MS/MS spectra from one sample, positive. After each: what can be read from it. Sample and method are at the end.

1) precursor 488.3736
86.0966 (45, C5H12N+), 96.9218 (11), 107.0857 (6, C8H11+), 132.1020 (100, C6H14NO2+), 135.1159 (5, C10H15+), 149.1326 (6, C11H17+), 201.1639 (6, C15H21+), 215.1798 (12, C16H23+), 229.1585 (12, C16H21O+), 229.1940 (6), 321.2576 (34), 339.2681 (42, C24H35O+ (C6H15NO3 lost)), 419.1778 (5), 447.2441 (13), 465.2543 (23), 466.2551 (4), 470.3633 (23, C30H48NO3+ (H2O lost))
-> Composition C30H50NO4+; not identified further. RT 409 s.

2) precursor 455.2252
57.0105 (3), 116.0236 (4, C6H5NaO+•), 189.1131 (5, C9H17O4+), 204.9322 (4), 211.0944 (31, C9H16NaO4+), 245.1388 (15, C12H21O5+), 267.1200 (31, C12H20NaO5+ (C9H16O4 lost)), 383.8884 (4), 455.2256 (100, C21H36NaO9+ precursor)
-> Ion C21H36NaO9+, likely [M+Na]+ of C21H36O9; structure open. RT 300 s.

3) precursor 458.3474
57.0702 (16, C4H9+), 71.0856 (54, C5H11+), 85.1012 (31, C6H13+), 89.0597 (100), 121.0648 (66, C8H9O+), 133.0859 (67), 147.0802 (11, C10H11O+), 165.0913 (54, C10H13O2+), 177.1118 (5), 209.1173 (19, C12H17O3+), 247.2053 (29, C17H27O+), 291.2307 (22), 315.1804 (18, C16H27O6+ (C9H21N lost)), 339.3253 (13, C22H43O2+ (C3H5NO4 lost))
-> Composition C25H48NO6+; not identified further. RT 468 s.

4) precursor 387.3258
55.9498 (4), 63.9336 (5), 70.0310 (5), 81.0702 (8, C6H9+), 83.0856 (6, C6H11+), 95.0851 (9, C7H11+), 107.0858 (6, C8H11+), 109.1012 (8, C8H13+), 121.1009 (5, C9H13+), 135.1168 (12, C10H15+), 145.1016 (12, C11H13+), 147.1165 (21, C11H15+), 149.1326 (9, C11H17+), 201.1635 (10, C15H21+ (C11H22O2 lost)), 211.0952 (6), 211.1481 (6, C16H19+ (C10H24O2 lost)), 213.1630 (11, C16H21+ (C10H22O2 lost)), 215.1798 (20, C16H23+ (C10H20O2 lost)), 227.1801 (9, C17H23+ (C9H20O2 lost)), 241.1942 (9, C18H25+ (C8H18O2 lost)), 245.1900 (5, C17H25O+ (C9H18O lost)), 253.1953 (33), 255.2112 (9, C19H27+ (C7H16O2 lost)), 281.2269 (6), 325.3283 (8), 351.3032 (26), 355.2626 (21), 369.3151 (100, C26H41O+ (H2O lost)), 370.3148 (6), 387.3280 (7, C26H43O2+ precursor)
-> Composition C26H43O2+; not identified further. RT 395 s.

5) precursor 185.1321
84.9598 (2), 105.0698 (1, C8H9+ (C6H8 lost)), 129.0699 (3, C10H9+ (C4H8 lost)), 141.1383 (2), 142.0779 (3, C11H10+•), 143.0855 (12, C11H11+ (C3H6 lost)), 155.0858 (1, C12H11+ (C2H6 lost)), 156.0934 (4, C12H12+•), 157.1012 (24, C12H13+ (C2H4 lost)), 158.1047 (2), 169.1010 (3, C13H13+ (CH4 lost)), 170.1090 (10, C13H14+•), 171.1142 (1), 185.1325 (100, C14H17+ precursor)
-> Composition C14H17+; not identified further. RT 340 s.
Ranked candidates: 0.30 Chamazulene, CCc1ccc(C)c2ccc(C)c-2c1 as [M+H]+; 0.04 CC1=CC2=C(C)C3(CC3)C(C)C(O)C2=C1 as [M+H-H2O]+; 0.66 something else

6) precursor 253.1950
69.0335 (8), 79.8855 (2), 81.0698 (4, C6H9+ (C13H16 lost)), 143.0855 (8, C11H11+ (C8H14 lost)), 147.1172 (2, C11H15+ (C8H10 lost)), 157.1012 (3, C12H13+ (C7H12 lost)), 159.1162 (8, C12H15+ (C7H10 lost)), 164.9180 (2), 171.1166 (4, C13H15+ (C6H10 lost)), 173.1319 (2, C13H17+ (C6H8 lost)), 176.9076 (2), 183.1172 (4, C14H15+ (C5H10 lost)), 197.1319 (2, C15H17+ (C4H8 lost)), 239.1789 (15, C18H23+ (CH2 lost)), 253.1946 (100, C19H25+ precursor)
-> Composition C19H25+; not identified further. RT 335 s.
Ranked candidates for C19H28O2 [M+H-2H2O]+: 0.13 COC1CCC2C3CCC4=CC(=O)CCC4C3CCC12C; 0.12 Dehydroepiandrosterone, CC12CCC3C(CC=C4CC(O)CCC43C)C1CCC2=O; 0.75 something else

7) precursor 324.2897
62.0603 (100, C2H8NO+), 95.0855 (8, C7H11+), 223.1442 (5), 231.9011 (15), 259.8984 (15)
-> Lipid: NAE 18:2 (C20H37NO2, [M+H]+). Double-bond position and branching are not determined. RT 466 s.

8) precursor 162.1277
122.0964 (100, C8H12N+ (C3H4 lost)), 138.9927 (21), 162.1276 (90, C11H16N+ precursor)
-> Composition C11H16N+; not identified further. RT 711 s.

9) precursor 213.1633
69.0700 (1, C5H9+ (C11H12 lost)), 81.0698 (2, C6H9+ (C10H12 lost)), 83.0854 (1, C6H11+ (C10H10 lost)), 91.0542 (1, C7H7+ (C9H14 lost)), 93.0699 (3, C7H9+ (C9H12 lost)), 95.0856 (4, C7H11+ (C9H10 lost)), 105.0699 (5, C8H9+ (C8H12 lost)), 107.0855 (3, C8H11+ (C8H10 lost)), 109.1010 (1, C8H13+ (C8H8 lost)), 117.0699 (1, C9H9+ (C7H12 lost)), 119.0855 (6, C9H11+ (C7H10 lost)), 121.1013 (1, C9H13+ (C7H8 lost)), 129.0699 (1, C10H9+ (C6H12 lost)), 131.0855 (4, C10H11+ (C6H10 lost)), 133.1013 (3, C10H13+ (C6H8 lost)), 143.0856 (5, C11H11+ (C5H10 lost)), 145.1012 (5, C11H13+ (C5H8 lost)), 147.1166 (1, C11H15+ (C5H6 lost)), 157.1013 (13, C12H13+ (C4H8 lost)), 159.1169 (2, C12H15+ (C4H6 lost)), 170.1048 (1), 171.1168 (11, C13H15+ (C3H6 lost)), 184.1246 (1), 185.1322 (4, C14H17+ (C2H4 lost)), 197.1303 (1), 198.1402 (1, C15H18+•), 213.1637 (100, C16H21+ precursor)
-> Composition C16H21+; not identified further. RT 339 s.

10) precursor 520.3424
85.0648 (4, C5H9O+), 107.0855 (4, C8H11+), 120.0808 (52, C8H10N+), 159.1171 (5, C12H15+), 166.0863 (100, C9H12NO2+), 199.1480 (9, C15H19+), 209.1324 (18, C16H17+), 211.1481 (6, C16H19+), 213.1636 (14, C16H21+), 223.1475 (4, C17H19+), 225.1634 (6, C17H21+), 227.1432 (16, C16H19O+), 227.1786 (9, C17H23+), 229.1584 (5, C16H21O+), 241.1948 (4, C18H25+), 248.1280 (15, C14H18NO3+), 255.1741 (5, C18H23O+), 295.2058 (4, C21H27O+), 295.2420 (5, C22H31+), 309.2575 (4, C23H33+), 319.2418 (33, C24H31+), 337.2522 (55, C24H33O+ (C9H13NO3 lost)), 338.2557 (6), 502.3317 (8, C33H44NO3+ (H2O lost))
-> Composition C33H46NO4+; not identified further. RT 357 s.

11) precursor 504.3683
86.0965 (54, C5H12N+), 95.0859 (7, C7H11+), 132.1020 (100, C6H14NO2+), 163.8664 (4), 199.1482 (6, C15H19+), 209.1325 (29, C16H17+), 211.1470 (5), 213.1634 (17, C16H21+), 214.1436 (20, C11H20NO3+), 227.1432 (18, C16H19O+), 229.1592 (5, C16H21O+), 237.1624 (5), 268.9691 (4), 295.2419 (6, C22H31+), 319.2414 (48), 337.2524 (79), 409.1818 (22), 427.1916 (8), 468.3470 (24, C30H46NO3+ (2 H2O lost))
-> Composition C30H50NO5+; not identified further. RT 353 s.

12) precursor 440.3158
422.3050 (55, C28H40NO2+ (H2O lost)), 423.3081 (8), 440.3153 (100, C28H42NO3+ precursor)
-> Composition C28H42NO3+; not identified further. RT 310 s.

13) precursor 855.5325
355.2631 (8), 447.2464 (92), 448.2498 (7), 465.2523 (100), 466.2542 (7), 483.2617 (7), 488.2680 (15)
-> No confident match or formula. RT 343 s.

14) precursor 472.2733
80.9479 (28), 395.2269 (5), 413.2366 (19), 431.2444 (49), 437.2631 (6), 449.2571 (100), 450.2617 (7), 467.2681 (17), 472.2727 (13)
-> Not annotated. RT 405 s.

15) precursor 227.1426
55.0546 (3, C4H7+ (C12H12O lost)), 81.0699 (4, C6H9+ (C10H10O lost)), 83.0856 (3, C6H11+ (C10H8O lost)), 93.0698 (4, C7H9+ (C9H10O lost)), 95.0854 (6, C7H11+ (C9H8O lost)), 105.0701 (5, C8H9+ (C8H10O lost)), 107.0854 (4, C8H11+ (C8H8O lost)), 109.1013 (3, C8H13+ (C8H6O lost)), 119.0856 (15, C9H11+ (C7H8O lost)), 121.1013 (3, C9H13+ (C7H6O lost)), 123.1170 (3, C9H15+ (C7H4O lost)), 131.0856 (7, C10H11+ (C6H8O lost)), 133.1012 (9, C10H13+ (C6H6O lost)), 143.0857 (10, C11H11+ (C5H8O lost)), 145.1012 (25, C11H13+ (C5H6O lost)), 147.1169 (3, C11H15+ (C5H4O lost)), 155.0853 (4, C12H11+ (C4H8O lost)), 157.1013 (30, C12H13+ (C4H6O lost)), 159.1168 (12, C12H15+ (C4H4O lost)), 167.0853 (3, C13H11+ (C3H8O lost)), 169.1010 (6, C13H13+ (C3H6O lost)), 171.1168 (27, C13H15+ (C3H4O lost)), 179.0856 (3, C14H11+ (C2H8O lost)), 183.1169 (23, C14H15+ (C2H4O lost)), 184.1211 (3), 185.0964 (12, C13H13O+ (C3H6 lost)), 185.1324 (28, C14H17+ (C2H2O lost)), 194.1087 (6, C15H14+•), 199.1481 (25, C15H19+ (CO lost)), 209.1323 (38, C16H17+ (H2O lost)), 212.1185 (3), 227.1428 (100, C16H19O+ precursor)
-> Composition C16H19O+; not identified further. RT 341 s.

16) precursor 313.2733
55.0545 (9, C4H7+), 57.0338 (32, C3H5O+), 57.0702 (100, C4H9+), 67.0546 (16, C5H7+), 69.0701 (21, C5H9+), 71.0856 (88, C5H11+), 81.0699 (30, C6H9+), 83.0854 (31, C6H11+), 85.1012 (61, C6H13+), 89.0599 (6), 90.0551 (20), 95.0854 (51, C7H11+), 97.1012 (14, C7H13+), 103.0752 (6, C5H11O2+), 109.1013 (30, C8H13+), 123.1167 (14, C9H15+ (C10H22O3 lost)), 257.2476 (14, C16H33O2+ (C3H4O lost)), 313.2739 (65, C19H37O3+ precursor)
-> Composition C19H37O3+; not identified further. Possibly formed in the source. RT 406 s.

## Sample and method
Study organism: Mammalia
Acquired on: Q Exactive
Run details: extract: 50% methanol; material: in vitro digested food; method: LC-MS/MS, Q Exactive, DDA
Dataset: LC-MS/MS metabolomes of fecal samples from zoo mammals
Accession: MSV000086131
